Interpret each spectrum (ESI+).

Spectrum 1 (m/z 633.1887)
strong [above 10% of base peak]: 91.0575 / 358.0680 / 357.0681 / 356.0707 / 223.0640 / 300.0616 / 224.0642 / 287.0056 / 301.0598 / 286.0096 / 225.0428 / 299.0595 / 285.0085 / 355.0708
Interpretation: No annotation. Retention 727 s.

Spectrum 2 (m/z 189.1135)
strong [above 10% of base peak]: 148.0870 [C8H10N3+ (loss of C2H3N)] / 107.0605 [C6H7N2+ (loss of C4H6N2)] / 189.1138 [C10H13N4+ (precursor)]
weak [below 10%]: 172.0870 [C10H10N3+ (loss of NH3)]
Interpretation: Ion formula C10H13N4+; adduct and structure open. (p = 0.99). Retention 733 s.

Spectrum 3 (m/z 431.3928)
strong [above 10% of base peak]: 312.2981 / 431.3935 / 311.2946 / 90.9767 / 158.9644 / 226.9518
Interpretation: Unknown. Retention 736 s.

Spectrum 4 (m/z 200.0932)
strong [above 10% of base peak]: 159.0668 [C8H7N4+ (loss of C2H3N)] / 136.0508 / 118.0401 [C6H4N3+ (loss of C4H6N2)] / 200.0929 [C10H10N5+ (precursor)] / 160.0746 [C8H8N4+•] / 90.9768 / 109.0398 / 133.0636 [C7H7N3+•]
weak [below 10%]: 177.0773 / 132.0557 [C7H6N3+ (loss of C3H4N2)] / 173.0830 [C9H9N4+ (loss of HCN)]
Interpretation: Ion formula C10H10N5+; adduct and structure open. (p = 0.93). Retention 744 s.

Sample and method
Source given for the study: environmental samples
Acquired on: Q Exactive
Extract: solid phase extraction (PPL), methanol
Method: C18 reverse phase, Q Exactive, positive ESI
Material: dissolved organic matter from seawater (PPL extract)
Project: Lab ETNP 2017 and 2018
Keywords: DOM, marine metabolomes
MassIVE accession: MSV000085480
